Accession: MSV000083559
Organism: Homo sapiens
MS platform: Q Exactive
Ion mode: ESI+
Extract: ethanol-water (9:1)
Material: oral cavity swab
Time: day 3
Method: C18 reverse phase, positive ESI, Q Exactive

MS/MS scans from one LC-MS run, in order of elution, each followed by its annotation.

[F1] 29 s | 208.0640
[208.0639, 16%] precursor
[192.0651, 7%]
[191.0814, 9%]
[191.0231, 5%]
[190.1230, 5%]
[189.0427, 8%]
[189.0072, 6%]
[184.9692, 11%]
[177.0559, 9%]
[173.0120, 9%]
[155.0565, 6%]
[154.0534, 99%] C4H12NO3S+ (loss of C3H2O)
[149.0963, 4%]
[149.0598, 9%]
[146.0603, 11%]
[143.9970, 16%]
[137.0459, 10%]
[136.0757, 4%]
[136.0428, 26%] C4H10NO2S+ (loss of C3H4O2)
[125.9866, 8%]
[105.0335, 10%]
[103.0390, 9%]
[102.9701, 5%]
[99.0441, 14%]
[94.0651, 6%]
[87.0441, 9%]
[85.0286, 4%]
[84.9599, 45%]
[73.0651, 11%] C4H9O+
[73.0480, 5%]
[72.0811, 29%] C4H10N+
[72.0447, 100%] C3H6NO+
[71.0494, 11%]
[56.9653, 5%]
[55.0548, 16%] C4H7+
[55.0184, 59%] C3H3O+
Best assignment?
Level 3: C7H13NO4S | [M+H]+ | 2-Acrylamido-2-methyl-1-propanesulfonic acid or isomer | C=CC(=O)NC(C)(C)CS(=O)(=O)O

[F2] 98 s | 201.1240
[183.1009, 9%]
[165.0910, 5%]
[158.1177, 29%] C8H16NO2+ (loss of HNCO)
[155.1067, 5%]
[141.1104, 10%]
[140.1070, 100%] C8H14NO+ (loss of CH3NO2)
[123.0804, 23%] C8H11O+ (loss of CH6N2O2)
[122.0964, 5%] C8H12N+ (loss of CH5NO3)
[99.0441, 14%] C5H7O2+
[97.1012, 20%] C7H13+
[97.0649, 5%] C6H9O+
[95.0856, 41%] C7H11+
[81.0701, 5%] C6H9+
[56.0500, 7%] C3H6N+
Annotation?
Composition C9H17N2O3+; not identified further. Estimated probability 1.00.

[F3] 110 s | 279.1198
[279.1198, 100%] precursor
[262.1427, 1%]
[261.1330, 1%]
[244.1262, 3%]
[243.1585, 1%]
[243.1226, 15%] C12H19O5+ (loss of CHNa)
[239.0888, 1%] C10H16NaO5+ (loss of C3H4)
[225.1483, 2%]
[221.0789, 1%] C10H14NaO4+ (loss of C3H6O)
[207.1379, 1%]
[204.0751, 2%] C10H13NaO3+•
[188.0993, 1%]
[187.0965, 4%] C9H15O4+ (loss of C4H5NaO)
[181.0855, 1%] C10H13O3+ (loss of C3H7NaO2)
[169.0860, 2%] C9H13O3+
[167.1066, 1%] C10H15O2+
[159.1017, 4%] C8H15O3+
[153.0906, 1%] C9H13O2+
[152.0786, 1%]
[151.0755, 6%] C9H11O2+
[149.0960, 1%] C10H13O+
[149.0233, 3%] C8H5O3+
[142.0942, 1%]
[141.0910, 5%] C8H13O2+
[127.0752, 1%] C7H11O2+
[125.0961, 1%] C8H13O+
[124.0840, 1%]
[123.0804, 13%] C8H11O+
[111.0805, 1%] C7H11O+
[107.0853, 1%] C8H11+
[105.0697, 1%] C8H9+
[99.0441, 2%] C5H7O2+
[95.0855, 7%] C7H11+
[81.0700, 2%] C6H9+
[79.0543, 1%] C6H7+
[71.0495, 1%] C4H7O+
Annotation?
Ion C13H20NaO5+, likely [M+Na]+ of C13H20O5; structure open. Estimated probability 0.92.

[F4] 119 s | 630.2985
[289.1640, 29%] C14H25O6+
[271.1536, 23%] C14H23O5+
[254.1460, 14%]
[253.1433, 100%] C14H21O4+
[236.1361, 13%]
[235.1329, 74%] C14H19O3+
[218.1259, 9%]
[217.1225, 65%] C14H17O2+
[211.1329, 19%] C12H19O3+
[207.1381, 9%] C13H19O2+
[199.1115, 9%] C14H15O+
[193.1224, 14%] C12H17O2+
[189.1276, 9%] C13H17O+
[175.1119, 9%] C12H15O+
[171.1169, 5%] C13H15+
[165.1273, 5%] C11H17O+
[157.0860, 12%] C8H13O3+
[147.1168, 10%] C11H15+
[143.0704, 5%] C7H11O3+
[139.0754, 11%] C8H11O2+
[121.0647, 28%] C8H9O+
[109.0650, 6%] C7H9O+
[97.0650, 4%] C6H9O+
[93.0699, 4%] C7H9+
Identity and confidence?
Ion C26H48NO16+, likely [M+NH4]+ of C26H44O16; structure open. Estimated probability 0.99.
Candidates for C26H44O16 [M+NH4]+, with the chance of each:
- CC(CC=CCC(C)C(CC(=O)O)OC1OC(CO)C(O)C(O)C1O)C(CC(=O)O)OC1OC(CO)C(O)C(O)C1O: 0.17
- something else: 0.83

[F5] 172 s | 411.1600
[411.1616, 100%] precursor
[352.1460, 18%]
[351.1421, 81%] C16H24NaO7+ (loss of C2H4O2)
[291.1199, 51%] C14H20NaO5+
[231.0995, 16%] C12H16NaO3+
[183.1007, 12%] C10H15O3+
[165.0910, 12%] C10H13O2+
[163.0753, 25%] C10H11O2+
[155.1060, 13%] C9H15O2+
[153.0914, 13%] C9H13O2+
[151.1118, 12%] C10H15O+
[149.0961, 65%] C10H13O+
[143.1068, 31%] C8H15O2+
[137.0962, 12%] C9H13O+
[135.0805, 15%] C9H11O+
[133.1012, 18%] C10H13+
[131.0856, 47%] C10H11+
[127.0755, 14%] C7H11O2+
[125.0961, 53%] C8H13O+
[125.0598, 11%] C7H9O2+
[123.0802, 20%] C8H11O+
[121.1011, 17%] C9H13+
[109.1010, 17%] C8H13+
[109.0649, 26%] C7H9O+
[107.0855, 53%] C8H11+
[105.0697, 19%] C8H9+
[99.0441, 34%] C5H7O2+
[95.0855, 17%] C7H11+
[95.0493, 31%] C6H7O+
[93.0699, 22%] C7H9+
[85.0649, 22%] C5H9O+
[83.0493, 13%] C5H7O+
[81.0701, 15%] C6H9+
[79.0544, 12%] C6H7+
[71.0495, 22%] C4H7O+
[59.0496, 25%] C3H7O+
Which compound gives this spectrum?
Ion C18H28NaO9+, likely [M+Na]+ of C18H28O9; structure open. Estimated probability 0.93.

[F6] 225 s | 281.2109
[281.2108, 100%] precursor
[264.2038, 13%]
[263.2005, 64%] C17H27O2+ (loss of H2O)
[245.1897, 4%] C17H25O+ (loss of 2 H2O)
[217.1595, 4%]
[165.1277, 7%] C11H17O+
[152.1153, 4%]
[151.1119, 35%] C10H15O+
[149.0960, 7%] C10H13O+
[147.1169, 7%] C11H15+
[137.0962, 12%] C9H13O+
[135.1169, 5%] C10H15+
[133.1012, 6%] C10H13+
[127.1118, 5%]
[125.0963, 5%]
[121.1013, 7%] C9H13+
[119.0857, 7%] C9H11+
[109.1013, 14%] C8H13+
[107.0856, 10%] C8H11+
[105.0699, 4%] C8H9+
[99.0805, 22%] C6H11O+
[97.1013, 9%] C7H13+
[97.0650, 4%] C6H9O+
[95.0856, 14%] C7H11+
[95.0493, 10%]
[93.0700, 13%] C7H9+
[91.0544, 6%] C7H7+
[83.0858, 8%] C6H11+
[81.0701, 16%] C6H9+
[81.0337, 5%]
[79.0545, 9%] C6H7+
[71.0859, 36%] C5H11+
[69.0703, 9%] C5H9+
[67.0546, 17%] C5H7+
[57.0704, 12%] C4H9+
[55.0548, 8%] C4H7+
Identity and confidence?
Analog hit: FA 18:1;O2 | [M+H-H2O]+ | delta -16.0313 | -CH4. Ion formula C17H29O3+. The link is tentative.

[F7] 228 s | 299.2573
[282.2787, 15%]
[281.2107, 42%]
[280.2321, 19%]
[263.2006, 38%]
[245.2267, 15%]
[165.1277, 18%]
[163.0755, 100%]
[151.1119, 17%] C10H15O+
[149.1325, 15%] C11H17+
[147.1176, 16%]
[135.1169, 22%] C10H15+
[133.1012, 24%] C10H13+
[123.1170, 27%] C9H15+
[123.0806, 15%] C8H11O+
[121.1014, 30%] C9H13+
[119.0858, 17%] C9H11+
[113.0962, 15%] C7H13O+
[111.1169, 22%] C8H15+
[111.0806, 14%] C7H11O+
[109.1013, 50%] C8H13+
[107.0856, 27%] C8H11+
[105.0700, 14%]
[105.0336, 95%]
[97.1013, 50%] C7H13+
[97.0650, 16%] C6H9O+
[95.0856, 68%] C7H11+
[93.0699, 22%] C7H9+
[91.0542, 24%] C7H7+
[89.0597, 17%]
[83.0857, 57%] C6H11+
[81.0701, 67%] C6H9+
[71.0859, 28%] C5H11+
[69.0703, 53%] C5H9+
[67.0546, 33%] C5H7+
[57.0704, 48%] C4H9+
[55.0548, 23%] C4H7+
Identity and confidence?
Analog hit: FA 18:1 | [M+H]+ | delta +15.9949 | +O. That gives C18H34O3 ([M+H]+). Treat the relationship as a lead only.

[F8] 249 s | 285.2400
[268.1274, 20%]
[267.2318, 22%] C17H31O2+ (loss of H2O)
[251.2005, 44%] C16H27O2+ (loss of CH6O)
[249.2213, 20%] C17H29O+ (loss of 2 H2O)
[231.2110, 23%] C17H27+ (loss of 3 H2O)
[221.1902, 20%] C15H25O+ (loss of C2H8O2)
[211.2057, 42%] C14H27O+ (loss of C3H6O2)
[209.1899, 14%] C14H25O+ (loss of C3H8O2)
[203.1793, 24%] C15H23+ (loss of C2H10O3)
[155.1432, 40%] C10H19O+
[147.1166, 18%] C11H15+
[137.1328, 21%] C10H17+
[135.1169, 14%] C10H15+
[133.1012, 26%] C10H13+
[127.1118, 21%] C8H15O+
[123.1167, 25%] C9H15+
[121.1011, 27%] C9H13+
[119.0857, 17%] C9H11+
[111.1168, 16%] C8H15+
[109.1013, 38%] C8H13+
[107.0856, 23%] C8H11+
[105.0699, 13%] C8H9+
[97.1012, 31%] C7H13+
[97.0649, 29%] C6H9O+
[95.0856, 100%] C7H11+
[93.0699, 21%] C7H9+
[91.0542, 13%] C7H7+
[85.1013, 29%] C6H13+
[85.0650, 15%] C5H9O+
[83.0857, 33%] C6H11+
[81.0701, 81%] C6H9+
[71.0859, 53%] C5H11+
[69.0702, 39%] C5H9+
[67.0546, 30%] C5H7+
[57.0704, 54%] C4H9+
[55.0548, 13%] C4H7+
Identity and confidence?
Composition C17H33O3+; not identified further. Estimated probability 1.00.

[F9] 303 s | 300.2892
[300.2890, 38%] precursor
[283.2627, 24%] C18H35O2+ (loss of NH3)
[283.1746, 33%]
[282.2795, 19%] C18H36NO+ (loss of H2O)
[237.2214, 58%]
[219.2108, 79%]
[184.8887, 9%]
[177.1117, 9%]
[163.1477, 25%] C12H19+
[162.9976, 19%]
[149.1321, 35%] C11H17+
[139.1121, 9%] C9H15O+
[137.1325, 9%]
[135.1169, 71%] C10H15+
[133.0862, 42%]
[125.0964, 10%] C8H13O+
[123.1167, 34%] C9H15+
[121.1012, 60%] C9H13+
[111.1166, 40%] C8H15+
[111.0803, 28%] C7H11O+
[109.1012, 41%] C8H13+
[107.0854, 33%] C8H11+
[97.1012, 85%] C7H13+
[97.0648, 34%] C6H9O+
[95.0855, 65%] C7H11+
[93.0699, 34%] C7H9+
[89.0598, 69%]
[85.1013, 28%] C6H13+
[83.0856, 100%] C6H11+
[81.0702, 73%] C6H9+
[79.0543, 9%] C6H7+
[71.0858, 43%] C5H11+
[69.0702, 76%] C5H9+
[67.0546, 29%] C5H7+
[57.0704, 77%] C4H9+
[55.0547, 42%] C4H7+
What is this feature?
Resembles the [M+H]+ spectrum of FA 18:1 amide (m/z 282.2791); the precursor differs by +H2O. That gives C18H38NO2+. The link is tentative.
